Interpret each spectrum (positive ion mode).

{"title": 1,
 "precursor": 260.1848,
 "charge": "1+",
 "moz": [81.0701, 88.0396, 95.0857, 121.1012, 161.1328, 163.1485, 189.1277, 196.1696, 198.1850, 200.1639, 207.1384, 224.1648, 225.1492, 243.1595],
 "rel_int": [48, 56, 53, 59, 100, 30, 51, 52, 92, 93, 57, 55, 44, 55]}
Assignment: The ion is C13H26NO4+. Elutes at 482 s.
Peaks:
81.0701 C6H9+
88.0396 C3H6NO2+
95.0857 C7H11+
121.1012 C9H13+
161.1328 C12H17+ (loss of CH9NO4)
163.1485 C12H19+ (loss of CH7NO4)
189.1277 C13H17O+ (loss of H9NO3)
196.1696 C12H22NO+ (loss of CH2O2 + H2O)
198.1850 C12H24NO+ (loss of CH2O3)
200.1639 C11H22NO2+ (loss of C2H4O2)
207.1384 C13H19O2+ (loss of 2 H2O + NH3)
224.1648 C13H22NO2+ (loss of 2 H2O)
225.1492 C13H21O3+ (loss of H2O + NH3)
243.1595 C13H23O4+ (loss of NH3)

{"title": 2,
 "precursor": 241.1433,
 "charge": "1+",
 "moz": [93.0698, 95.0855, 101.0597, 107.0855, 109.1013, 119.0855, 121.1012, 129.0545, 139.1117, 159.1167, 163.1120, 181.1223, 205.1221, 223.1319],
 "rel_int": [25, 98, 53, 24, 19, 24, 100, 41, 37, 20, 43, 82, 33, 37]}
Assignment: The ion is C13H21O4+. Elutes at 502 s.
Peaks:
93.0698 C7H9+
95.0855 C7H11+
101.0597 C5H9O2+
107.0855 C8H11+
109.1013 C8H13+
119.0855 C9H11+
121.1012 C9H13+
129.0545 C6H9O3+
139.1117 C9H15O+
159.1167 C12H15+ (loss of CH6O4)
163.1120 C11H15O+ (loss of C2H6O3)
181.1223 C11H17O2+ (loss of C2H4O2)
205.1221 C13H17O2+ (loss of 2 H2O)
223.1319 C13H19O3+ (loss of H2O)

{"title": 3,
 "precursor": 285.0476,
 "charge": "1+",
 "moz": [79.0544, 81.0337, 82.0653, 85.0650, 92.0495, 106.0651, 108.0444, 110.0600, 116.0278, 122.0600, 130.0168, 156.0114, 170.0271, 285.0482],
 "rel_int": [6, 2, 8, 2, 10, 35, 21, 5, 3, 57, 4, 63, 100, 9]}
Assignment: Ion C10H13N4O2S2+, likely [M+H]+ of C10H12N4O2S2; structure open. Class: Benzene and substituted derivatives. Elutes at 503 s.
Ranked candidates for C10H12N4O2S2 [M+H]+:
CNc1ccc(S(=O)(=O)Nc2nnc(C)s2)cc1 0.44
CNc1ccc(S(=O)(=O)Nc2nc(C)ns2)cc1 0.09
not listed 0.47
Peaks:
79.0544 C6H7+
82.0653 C5H8N+
92.0495 C6H6N+
106.0651 C7H8N+
108.0444 C6H6NO+
110.0600 C6H8NO+
122.0600 C7H8NO+
156.0114 C6H6NO2S+
170.0271 C7H8NO2S+
285.0482 C10H13N4O2S2+ (precursor)

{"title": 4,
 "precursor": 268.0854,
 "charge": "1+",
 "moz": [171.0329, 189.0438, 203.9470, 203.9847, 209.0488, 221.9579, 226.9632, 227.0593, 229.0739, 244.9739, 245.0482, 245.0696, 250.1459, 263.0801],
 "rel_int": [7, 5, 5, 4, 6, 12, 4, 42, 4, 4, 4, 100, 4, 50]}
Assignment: No annotation. Elutes at 483 s.

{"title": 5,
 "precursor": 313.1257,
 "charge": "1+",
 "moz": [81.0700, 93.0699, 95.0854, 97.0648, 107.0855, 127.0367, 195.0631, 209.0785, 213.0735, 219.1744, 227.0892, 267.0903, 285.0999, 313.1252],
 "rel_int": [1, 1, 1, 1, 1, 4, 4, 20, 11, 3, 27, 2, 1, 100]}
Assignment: Ion C13H22NaO7+, likely [M+Na]+ of C13H22O7; structure open. Elutes at 495 s.
Ranked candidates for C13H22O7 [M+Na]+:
COC(=O)CC(C)OC(=O)CC(C)OC(=O)CC(C)O 0.13
not listed 0.87
Peaks:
81.0700 C6H9+
93.0699 C7H9+
95.0854 C7H11+
97.0648 C6H9O+
107.0855 C8H11+
127.0367 C4H8NaO3+
195.0631 C8H12NaO4+
209.0785 C9H14NaO4+
213.0735 C8H14NaO5+
227.0892 C9H16NaO5+ (loss of C4H6O2)
313.1252 C13H22NaO7+ (precursor)

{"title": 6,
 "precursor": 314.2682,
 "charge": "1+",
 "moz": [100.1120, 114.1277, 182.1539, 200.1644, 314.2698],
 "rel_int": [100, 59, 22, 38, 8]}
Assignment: The ion is C18H36NO3+. Elutes at 478 s.
Peaks:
100.1120 C6H14N+
114.1277 C7H16N+
182.1539 C11H20NO+
200.1644 C11H22NO2+
314.2698 C18H36NO3+ (precursor)

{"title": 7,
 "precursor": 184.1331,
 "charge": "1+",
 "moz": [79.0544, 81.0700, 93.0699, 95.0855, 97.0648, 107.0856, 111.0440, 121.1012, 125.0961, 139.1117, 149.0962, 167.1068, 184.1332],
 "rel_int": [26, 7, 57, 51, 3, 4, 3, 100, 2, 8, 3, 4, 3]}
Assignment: The ion is C10H18NO2+. Elutes at 482 s.
Peaks:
79.0544 C6H7+
81.0700 C6H9+
93.0699 C7H9+ (loss of C3H9NO2)
95.0855 C7H11+ (loss of C3H7NO2)
107.0856 C8H11+ (loss of C2H7NO2)
121.1012 C9H13+ (loss of CH5NO2)
139.1117 C9H15O+ (loss of CH3NO)
184.1332 C10H18NO2+ (precursor)

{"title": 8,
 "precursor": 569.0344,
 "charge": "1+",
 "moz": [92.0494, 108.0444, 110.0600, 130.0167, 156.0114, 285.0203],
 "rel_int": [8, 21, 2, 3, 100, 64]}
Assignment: The ion is C20H19Cl2N8O4S2+. Class: Benzene and substituted derivatives. Elutes at 484 s.
Peaks:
92.0494 C6H6N+
108.0444 C6H6NO+

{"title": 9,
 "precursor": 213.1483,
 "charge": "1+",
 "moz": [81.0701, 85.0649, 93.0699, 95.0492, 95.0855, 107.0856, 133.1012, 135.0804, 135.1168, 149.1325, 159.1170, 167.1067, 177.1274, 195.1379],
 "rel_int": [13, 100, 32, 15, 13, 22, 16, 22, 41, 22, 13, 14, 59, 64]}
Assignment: The ion is C12H21O3+. Elutes at 501 s.
Peaks:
81.0701 C6H9+
85.0649 C5H9O+
93.0699 C7H9+
95.0492 C6H7O+
95.0855 C7H11+
107.0856 C8H11+
133.1012 C10H13+ (loss of C2H8O3)
135.0804 C9H11O+ (loss of C3H10O2)
135.1168 C10H15+ (loss of C2H6O3)
149.1325 C11H17+ (loss of CH2O2 + H2O)
159.1170 C12H15+ (loss of 3 H2O)
167.1067 C10H15O2+ (loss of C2H6O)
177.1274 C12H17O+ (loss of 2 H2O)
195.1379 C12H19O2+ (loss of H2O)

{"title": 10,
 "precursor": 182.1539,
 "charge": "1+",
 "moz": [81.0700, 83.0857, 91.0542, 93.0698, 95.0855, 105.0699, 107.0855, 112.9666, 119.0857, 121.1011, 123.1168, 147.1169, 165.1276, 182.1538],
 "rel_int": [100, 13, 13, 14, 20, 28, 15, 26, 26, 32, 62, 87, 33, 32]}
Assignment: The ion is C11H20NO+. Possibly an in-source product of scan 6. Elutes at 477 s.
Peaks:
81.0700 C6H9+
83.0857 C6H11+ (loss of C5H9NO)
91.0542 C7H7+ (loss of C4H13NO)
93.0698 C7H9+ (loss of C4H11NO)
95.0855 C7H11+ (loss of C4H9NO)
105.0699 C8H9+ (loss of C3H11NO)
107.0855 C8H11+ (loss of C3H9NO)
119.0857 C9H11+ (loss of C2H9NO)
121.1011 C9H13+ (loss of C2H7NO)
123.1168 C9H15+ (loss of C2H5NO)
147.1169 C11H15+ (loss of H2O + NH3)
165.1276 C11H17O+ (loss of NH3)
182.1538 C11H20NO+ (precursor)

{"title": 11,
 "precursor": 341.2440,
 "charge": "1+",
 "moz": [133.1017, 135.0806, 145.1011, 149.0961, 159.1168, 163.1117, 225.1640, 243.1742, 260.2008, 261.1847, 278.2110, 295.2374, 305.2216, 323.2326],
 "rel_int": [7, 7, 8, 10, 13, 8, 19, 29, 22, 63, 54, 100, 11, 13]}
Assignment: The ion is C18H33N2O4+. Elutes at 504 s.
Peaks:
133.1017 C10H13+
135.0806 C9H11O+
145.1011 C11H13+
149.0961 C10H13O+
159.1168 C12H15+
163.1117 C11H15O+
225.1640 C17H21+
243.1742 C17H23O+ (loss of CH10N2O3)
260.2008 C17H26NO+ (loss of CH7NO3)
261.1847 C17H25O2+ (loss of CH8N2O2)
278.2110 C17H28NO2+ (loss of CH5NO2)
295.2374 C17H31N2O2+ (loss of CH2O2)
305.2216 C18H29N2O2+ (loss of 2 H2O)
323.2326 C18H31N2O3+ (loss of H2O)

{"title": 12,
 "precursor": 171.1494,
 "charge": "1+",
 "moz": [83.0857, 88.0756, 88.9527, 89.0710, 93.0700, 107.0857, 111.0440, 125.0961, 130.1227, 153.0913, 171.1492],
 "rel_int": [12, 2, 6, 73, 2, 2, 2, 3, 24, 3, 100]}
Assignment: The ion is C9H19N2O+. Elutes at 503 s.
Peaks:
83.0857 C6H11+ (loss of C3H8N2O)
89.0710 C3H9N2O+ (loss of C6H10)
130.1227 C7H16NO+ (loss of C2H3N)
171.1492 C9H19N2O+ (precursor)

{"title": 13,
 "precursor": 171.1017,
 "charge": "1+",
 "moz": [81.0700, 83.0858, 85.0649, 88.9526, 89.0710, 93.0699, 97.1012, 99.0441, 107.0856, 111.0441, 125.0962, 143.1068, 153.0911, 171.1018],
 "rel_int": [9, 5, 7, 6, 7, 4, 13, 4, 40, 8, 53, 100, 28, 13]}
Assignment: The ion is C9H15O3+. Elutes at 488 s.
Peaks:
81.0700 C6H9+ (loss of C3H6O3)
83.0858 C6H11+ (loss of C3H4O3)
85.0649 C5H9O+ (loss of C4H6O2)
97.1012 C7H13+ (loss of C2H2O3)
99.0441 C5H7O2+ (loss of C4H8O)
107.0856 C8H11+ (loss of CH2O2 + H2O)
111.0441 C6H7O2+ (loss of C3H8O)
125.0962 C8H13O+ (loss of CH2O2)
143.1068 C8H15O2+ (loss of CO)
153.0911 C9H13O2+ (loss of H2O)
171.1018 C9H15O3+ (precursor)

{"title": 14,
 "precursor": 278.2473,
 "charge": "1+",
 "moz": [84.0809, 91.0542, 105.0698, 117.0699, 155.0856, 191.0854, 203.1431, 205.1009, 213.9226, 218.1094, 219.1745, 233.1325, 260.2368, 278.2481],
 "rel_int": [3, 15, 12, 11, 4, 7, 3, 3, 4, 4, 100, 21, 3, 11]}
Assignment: The ion is C18H32NO+. Class: Benzene and substituted derivatives. Elutes at 478 s.
Peaks:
91.0542 C7H7+
105.0698 C8H9+
117.0699 C9H9+
219.1745 C15H23O+ (loss of C3H9N)
278.2481 C18H32NO+ (precursor)

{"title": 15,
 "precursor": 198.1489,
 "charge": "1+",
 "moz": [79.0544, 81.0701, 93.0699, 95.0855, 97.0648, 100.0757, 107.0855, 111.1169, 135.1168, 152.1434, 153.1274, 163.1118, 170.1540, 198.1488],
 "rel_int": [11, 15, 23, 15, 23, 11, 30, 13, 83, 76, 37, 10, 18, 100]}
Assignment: The ion is C11H20NO2+. Elutes at 494 s.
Peaks:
79.0544 C6H7+
81.0701 C6H9+
93.0699 C7H9+
95.0855 C7H11+
97.0648 C6H9O+
100.0757 C5H10NO+ (loss of C6H10O)
107.0855 C8H11+ (loss of C3H9NO2)
111.1169 C8H15+ (loss of C3H5NO2)
135.1168 C10H15+ (loss of CH5NO2)
152.1434 C10H18N+ (loss of CH2O2)
153.1274 C10H17O+ (loss of CH3NO)
163.1118 C11H15O+ (loss of H2O + NH3)
170.1540 C10H20NO+ (loss of CO)
198.1488 C11H20NO2+ (precursor)

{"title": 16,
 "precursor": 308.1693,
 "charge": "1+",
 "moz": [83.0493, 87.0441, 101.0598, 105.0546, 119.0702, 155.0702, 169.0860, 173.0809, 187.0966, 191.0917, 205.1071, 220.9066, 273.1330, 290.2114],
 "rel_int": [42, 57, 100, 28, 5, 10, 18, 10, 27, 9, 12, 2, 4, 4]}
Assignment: Ion C13H26NO7+, likely [M+NH4]+ of C13H22O7; structure open. Elutes at 495 s.
Ranked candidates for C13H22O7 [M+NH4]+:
COC(=O)CC(C)OC(=O)CC(C)OC(=O)CC(C)O 0.13
3-[3-(4-hydroxybutanoyloxy)pentanoyloxy]butanoic acid, CCC(CC(=O)OC(C)CC(=O)O)OC(=O)CCCO 0.04
not listed 0.83
Peaks:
83.0493 C5H7O+
87.0441 C4H7O2+
101.0598 C5H9O2+
105.0546 C4H9O3+
119.0702 C5H11O3+
155.0702 C8H11O3+
169.0860 C9H13O3+
173.0809 C8H13O4+
187.0966 C9H15O4+
191.0917 C8H15O5+
205.1071 C9H17O5+

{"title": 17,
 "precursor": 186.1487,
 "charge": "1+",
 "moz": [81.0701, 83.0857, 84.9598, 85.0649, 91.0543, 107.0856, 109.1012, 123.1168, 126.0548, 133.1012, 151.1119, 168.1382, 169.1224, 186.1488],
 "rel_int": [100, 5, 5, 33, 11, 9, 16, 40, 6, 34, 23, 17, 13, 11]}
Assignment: The ion is C10H20NO2+. May be an in-source fragment. Elutes at 481 s.
Peaks:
81.0701 C6H9+
83.0857 C6H11+
85.0649 C5H9O+
91.0543 C7H7+ (loss of C3H13NO2)
107.0856 C8H11+ (loss of C2H9NO2)
109.1012 C8H13+ (loss of C2H7NO2)
123.1168 C9H15+ (loss of CH5NO2)
133.1012 C10H13+ (loss of 2 H2O + NH3)
151.1119 C10H15O+ (loss of H2O + NH3)
168.1382 C10H18NO+ (loss of H2O)
169.1224 C10H17O2+ (loss of NH3)
186.1488 C10H20NO2+ (precursor)

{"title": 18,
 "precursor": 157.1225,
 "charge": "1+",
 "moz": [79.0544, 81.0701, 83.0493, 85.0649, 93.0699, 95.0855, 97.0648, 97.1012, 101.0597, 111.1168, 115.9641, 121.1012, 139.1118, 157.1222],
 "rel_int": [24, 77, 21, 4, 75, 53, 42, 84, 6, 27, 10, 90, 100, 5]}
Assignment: Ion C9H17O2+, likely [M+H]+ of C9H16O2; structure open. Class: Lactones. Elutes at 501 s.
Ranked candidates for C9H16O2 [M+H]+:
Delta-nonalactone, CCCCC1CCCC(=O)O1 0.31
-Nonanolactone, CCCCCC1CCC(=O)O1 0.10
3-Methyl-4-octanolide, CCCCC1OC(=O)CC1C 0.03
not listed 0.56
Peaks:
79.0544 C6H7+ (loss of C3H10O2)
81.0701 C6H9+ (loss of C3H8O2)
83.0493 C5H7O+ (loss of C4H10O)
93.0699 C7H9+ (loss of C2H8O2)
95.0855 C7H11+ (loss of C2H6O2)
97.0648 C6H9O+ (loss of C3H8O)
97.1012 C7H13+ (loss of C2H4O2)
101.0597 C5H9O2+ (loss of C4H8)
111.1168 C8H15+ (loss of CH2O2)
121.1012 C9H13+ (loss of 2 H2O)
139.1118 C9H15O+ (loss of H2O)
157.1222 C9H17O2+ (precursor)

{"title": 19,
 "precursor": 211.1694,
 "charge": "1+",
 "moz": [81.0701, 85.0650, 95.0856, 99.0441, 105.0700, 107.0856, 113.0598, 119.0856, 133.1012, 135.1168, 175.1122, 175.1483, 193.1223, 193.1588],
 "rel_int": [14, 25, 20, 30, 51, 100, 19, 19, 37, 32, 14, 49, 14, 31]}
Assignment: Ion C13H23O2+, likely [M+H]+ of C13H22O2; structure open. Elutes at 488 s.
Ranked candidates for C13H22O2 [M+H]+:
CC(=O)CCC=C(C)CCC(=O)C(C)C (in silico) 0.09
C=C1CCC(O)C(C)(C)C1CCC(C)=O 0.07
4-(4-hydroxy-2,6,6-trimethylcyclohexen-1-yl)butan-2-one, CC(=O)CCC1=C(C)CC(O)CC1(C)C 0.04
not listed 0.80
Peaks:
81.0701 C6H9+
85.0650 C5H9O+
95.0856 C7H11+
99.0441 C5H7O2+
105.0700 C8H9+
107.0856 C8H11+
113.0598 C6H9O2+ (loss of C7H14)
133.1012 C10H13+ (loss of C3H10O2)
135.1168 C10H15+ (loss of C3H8O2)
175.1483 C13H19+ (loss of 2 H2O)
193.1588 C13H21O+ (loss of H2O)

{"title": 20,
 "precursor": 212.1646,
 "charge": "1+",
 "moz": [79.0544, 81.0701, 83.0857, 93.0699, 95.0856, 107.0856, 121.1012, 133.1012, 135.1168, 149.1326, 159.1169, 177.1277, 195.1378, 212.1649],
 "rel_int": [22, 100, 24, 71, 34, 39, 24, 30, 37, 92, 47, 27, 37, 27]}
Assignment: The ion is C12H22NO2+. Elutes at 506 s.
Peaks:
79.0544 C6H7+
81.0701 C6H9+
83.0857 C6H11+
93.0699 C7H9+
95.0856 C7H11+
107.0856 C8H11+
121.1012 C9H13+ (loss of C3H9NO2)
133.1012 C10H13+ (loss of C2H9NO2)
135.1168 C10H15+ (loss of C2H7NO2)
149.1326 C11H17+ (loss of CH5NO2)
159.1169 C12H15+ (loss of 2 H2O + NH3)
177.1277 C12H17O+ (loss of H2O + NH3)
195.1378 C12H19O2+ (loss of NH3)
212.1649 C12H22NO2+ (precursor)

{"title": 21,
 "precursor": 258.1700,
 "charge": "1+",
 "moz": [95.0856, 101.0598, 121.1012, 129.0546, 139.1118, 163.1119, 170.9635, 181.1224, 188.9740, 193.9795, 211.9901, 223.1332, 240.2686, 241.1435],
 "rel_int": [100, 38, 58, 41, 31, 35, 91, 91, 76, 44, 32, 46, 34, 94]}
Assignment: Ion C13H24NO4+, likely [M+NH4]+ of C13H20O4; structure open. Elutes at 504 s.
Peaks:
95.0856 C7H11+
101.0598 C5H9O2+
121.1012 C9H13+
129.0546 C6H9O3+
139.1118 C9H15O+
163.1119 C11H15O+ (loss of C2H9NO3)
181.1224 C11H17O2+ (loss of C2H7NO2)
223.1332 C13H19O3+ (loss of H2O + NH3)
241.1435 C13H21O4+ (loss of NH3)

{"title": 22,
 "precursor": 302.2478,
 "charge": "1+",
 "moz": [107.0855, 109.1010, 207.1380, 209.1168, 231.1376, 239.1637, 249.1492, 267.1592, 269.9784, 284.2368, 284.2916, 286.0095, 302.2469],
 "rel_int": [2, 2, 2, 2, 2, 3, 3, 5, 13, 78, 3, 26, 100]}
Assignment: The ion is C20H32NO+. Elutes at 498 s.
Ranked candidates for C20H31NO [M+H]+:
CC12CCC3C(CCC4CC(O)CCC43C)C1CCC2C#N 0.34
CC12CCC3C(CCC4(C)C(C#N)CCC34)C1CCC(O)C2 0.26
not listed 0.40
Peaks:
284.2368 C20H30N+ (loss of H2O)
302.2469 C20H32NO+ (precursor)

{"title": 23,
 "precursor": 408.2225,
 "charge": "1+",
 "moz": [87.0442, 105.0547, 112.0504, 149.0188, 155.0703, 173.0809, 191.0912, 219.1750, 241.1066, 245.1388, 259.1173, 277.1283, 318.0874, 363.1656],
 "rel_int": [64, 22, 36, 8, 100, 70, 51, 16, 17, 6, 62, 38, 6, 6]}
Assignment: Ion C18H34NO9+, likely [M+NH4]+ of C18H30O9; structure open. Elutes at 505 s.
Ranked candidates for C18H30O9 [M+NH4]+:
CCOC(=O)CC(C)OC(=O)CC(C)OC(=O)CC(C)OC(=O)CC(C)O (in silico) 0.14
CCCC(O)CC(=O)OC(C)CC(=O)OC(C)CC(=O)OC(C)CC(=O)O (in silico) 0.03
not listed 0.83
Peaks:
87.0442 C4H7O2+
105.0547 C4H9O3+
155.0703 C8H11O3+
173.0809 C8H13O4+
191.0912 C8H15O5+
219.1750 C15H23O+
245.1388 C12H21O5+
259.1173 C12H19O6+
277.1283 C12H21O7+
363.1656 C16H27O9+ (loss of C2H7N)

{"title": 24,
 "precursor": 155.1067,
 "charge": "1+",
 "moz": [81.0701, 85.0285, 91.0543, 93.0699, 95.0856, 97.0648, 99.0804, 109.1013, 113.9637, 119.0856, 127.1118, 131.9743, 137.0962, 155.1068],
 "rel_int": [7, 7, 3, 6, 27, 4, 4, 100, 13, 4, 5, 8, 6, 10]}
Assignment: Ion C9H15O2+, likely [M+H]+ of C9H14O2; structure open. Elutes at 493 s.
Ranked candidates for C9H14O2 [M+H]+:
4-Oxo-2-nonenal, CCCCCC(=O)C=CC=O 0.06
5-pentyl-3H-furan-2-one, CCCCCC1=CCC(=O)O1 0.06
2-propan-2-ylcyclohexane-1,4-dione, CC(C)C1CC(=O)CCC1=O 0.03
not listed 0.85
Peaks:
81.0701 C6H9+ (loss of C3H6O2)
85.0285 C4H5O2+ (loss of C5H10)
93.0699 C7H9+ (loss of C2H6O2)
95.0856 C7H11+ (loss of C2H4O2)
97.0648 C6H9O+ (loss of C3H6O)
99.0804 C6H11O+ (loss of C3H4O)
109.1013 C8H13+ (loss of CH2O2)
127.1118 C8H15O+ (loss of CO)
137.0962 C9H13O+ (loss of H2O)
155.1068 C9H15O2+ (precursor)

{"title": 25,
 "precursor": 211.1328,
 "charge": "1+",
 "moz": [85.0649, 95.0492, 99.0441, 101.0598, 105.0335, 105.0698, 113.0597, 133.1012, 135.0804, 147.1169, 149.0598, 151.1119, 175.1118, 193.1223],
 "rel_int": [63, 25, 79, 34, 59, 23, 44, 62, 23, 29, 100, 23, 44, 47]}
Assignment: The ion is C12H19O3+. Elutes at 495 s.
Peaks:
85.0649 C5H9O+
95.0492 C6H7O+
99.0441 C5H7O2+
101.0598 C5H9O2+
105.0335 C7H5O+
105.0698 C8H9+
113.0597 C6H9O2+ (loss of C6H10O)
133.1012 C10H13+ (loss of C2H6O3)
135.0804 C9H11O+ (loss of C3H8O2)
147.1169 C11H15+ (loss of CH2O2 + H2O)
149.0598 C9H9O2+ (loss of C3H10O)
151.1119 C10H15O+ (loss of C2H4O2)
175.1118 C12H15O+ (loss of 2 H2O)
193.1223 C12H17O2+ (loss of H2O)

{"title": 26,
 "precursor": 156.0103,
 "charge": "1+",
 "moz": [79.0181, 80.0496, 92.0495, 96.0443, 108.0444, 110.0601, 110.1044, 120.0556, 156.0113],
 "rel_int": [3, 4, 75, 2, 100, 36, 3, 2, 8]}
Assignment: Sulfanilic acid, Nc1ccc(S(=O)(=O)O)cc1 or a close isomer (C6H7NO3S, [M+H-H2O]+). Elutes at 485 s.
Ranked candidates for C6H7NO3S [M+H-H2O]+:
Sulfanilic acid, Nc1ccc(S(=O)(=O)O)cc1 0.48
not listed 0.52
Peaks:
92.0495 C6H6N+ (loss of O2S)
108.0444 C6H6NO+ (loss of OS)
156.0113 C6H6NO2S+ (precursor)

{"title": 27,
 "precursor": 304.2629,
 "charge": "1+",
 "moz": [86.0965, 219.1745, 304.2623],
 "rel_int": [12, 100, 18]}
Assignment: Ion C20H34NO+, likely [M+H]+ of C20H33NO; structure open. Elutes at 496 s.
Ranked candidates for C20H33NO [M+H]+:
2,6-ditert-butyl-4-(piperidin-1-ylmethyl)phenol, CC(C)(C)c1cc(CN2CCCCC2)cc(C(C)(C)C)c1O 0.39
2,6-ditert-butyl-4-[(cyclopentylamino)methyl]phenol, CC(C)(C)c1cc(CNC2CCCC2)cc(C(C)(C)C)c1O 0.04
not listed 0.57
Peaks:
86.0965 C5H12N+
219.1745 C15H23O+ (loss of C5H11N)
304.2623 C20H34NO+ (precursor)

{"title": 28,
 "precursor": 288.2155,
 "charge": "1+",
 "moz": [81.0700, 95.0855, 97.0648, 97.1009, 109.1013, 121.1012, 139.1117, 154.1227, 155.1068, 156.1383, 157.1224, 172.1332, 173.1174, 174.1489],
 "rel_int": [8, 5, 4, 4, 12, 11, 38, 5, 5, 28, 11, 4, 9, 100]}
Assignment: The ion is C15H30NO4+. Elutes at 505 s.
Peaks:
81.0700 C6H9+
95.0855 C7H11+
97.0648 C6H9O+
97.1009 C7H13+
109.1013 C8H13+
121.1012 C9H13+
139.1117 C9H15O+
154.1227 C9H16NO+
155.1068 C9H15O2+
156.1383 C9H18NO+
157.1224 C9H17O2+
172.1332 C9H18NO2+
173.1174 C9H17O3+
174.1489 C9H20NO2+

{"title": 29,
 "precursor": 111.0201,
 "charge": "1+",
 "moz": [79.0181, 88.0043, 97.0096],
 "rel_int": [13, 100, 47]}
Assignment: No confident match or formula. Elutes at 486 s.

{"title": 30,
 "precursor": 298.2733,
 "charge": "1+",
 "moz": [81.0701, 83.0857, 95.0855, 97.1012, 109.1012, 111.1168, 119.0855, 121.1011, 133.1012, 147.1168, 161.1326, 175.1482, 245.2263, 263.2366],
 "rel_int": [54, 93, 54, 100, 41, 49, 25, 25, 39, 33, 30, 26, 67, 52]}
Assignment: The ion is C18H36NO2+. Elutes at 499 s.
Peaks:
81.0701 C6H9+
83.0857 C6H11+
95.0855 C7H11+
97.1012 C7H13+
109.1012 C8H13+
111.1168 C8H15+
119.0855 C9H11+
121.1011 C9H13+
133.1012 C10H13+
147.1168 C11H15+
161.1326 C12H17+
245.2263 C18H29+ (loss of 2 H2O + NH3)
263.2366 C18H31O+ (loss of H2O + NH3)

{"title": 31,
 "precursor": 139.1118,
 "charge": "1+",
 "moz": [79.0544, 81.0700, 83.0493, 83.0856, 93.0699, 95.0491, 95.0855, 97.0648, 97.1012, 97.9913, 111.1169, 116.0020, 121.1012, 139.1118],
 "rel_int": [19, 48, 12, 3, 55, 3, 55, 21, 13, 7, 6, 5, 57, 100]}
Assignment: The ion is C9H15O+. Elutes at 487 s.
Peaks:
79.0544 C6H7+ (loss of C3H8O)
81.0700 C6H9+ (loss of C3H6O)
83.0493 C5H7O+ (loss of C4H8)
83.0856 C6H11+ (loss of C3H4O)
93.0699 C7H9+ (loss of C2H6O)
95.0491 C6H7O+ (loss of C3H8)
95.0855 C7H11+ (loss of C2H4O)
97.0648 C6H9O+ (loss of C3H6)
97.1012 C7H13+ (loss of C2H2O)
111.1169 C8H15+ (loss of CO)
121.1012 C9H13+ (loss of H2O)
139.1118 C9H15O+ (precursor)

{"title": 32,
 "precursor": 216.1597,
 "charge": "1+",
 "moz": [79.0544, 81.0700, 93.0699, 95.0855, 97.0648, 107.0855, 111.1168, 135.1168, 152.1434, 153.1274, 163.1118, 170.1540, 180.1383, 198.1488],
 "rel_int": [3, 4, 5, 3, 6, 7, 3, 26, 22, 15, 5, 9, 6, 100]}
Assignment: Ion C11H22NO3+, likely [M+H]+ of C11H21NO3; structure open. Elutes at 494 s.
Ranked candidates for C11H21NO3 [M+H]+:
11-amino-11-oxoundecanoic acid, NC(=O)CCCCCCCCCC(=O)O (in silico) 0.19
11-amino-2-oxoundecanoic acid, NCCCCCCCCCC(=O)C(=O)O 0.03
not listed 0.78
Peaks:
93.0699 C7H9+
97.0648 C6H9O+
107.0855 C8H11+
135.1168 C10H15+ (loss of CH7NO3)
152.1434 C10H18N+ (loss of CH2O2 + H2O)
153.1274 C10H17O+ (loss of CH5NO2)
163.1118 C11H15O+ (loss of 2 H2O + NH3)
170.1540 C10H20NO+ (loss of CH2O2)
180.1383 C11H18NO+ (loss of 2 H2O)
198.1488 C11H20NO2+ (loss of H2O)

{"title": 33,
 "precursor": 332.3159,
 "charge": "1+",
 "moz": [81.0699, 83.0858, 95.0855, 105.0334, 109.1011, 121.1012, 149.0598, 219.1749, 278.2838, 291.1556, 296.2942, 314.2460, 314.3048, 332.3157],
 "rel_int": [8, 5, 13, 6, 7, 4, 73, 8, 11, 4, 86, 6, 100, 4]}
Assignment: Ion C19H42NO3+, likely [M+H]+ of C19H41NO3; structure open. Elutes at 490 s.
Peaks:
81.0699 C6H9+
83.0858 C6H11+
95.0855 C7H11+
109.1011 C8H13+
278.2838 C19H36N+ (loss of 3 H2O)
296.2942 C19H38NO+ (loss of 2 H2O)
314.3048 C19H40NO2+ (loss of H2O)
332.3157 C19H42NO3+ (precursor)
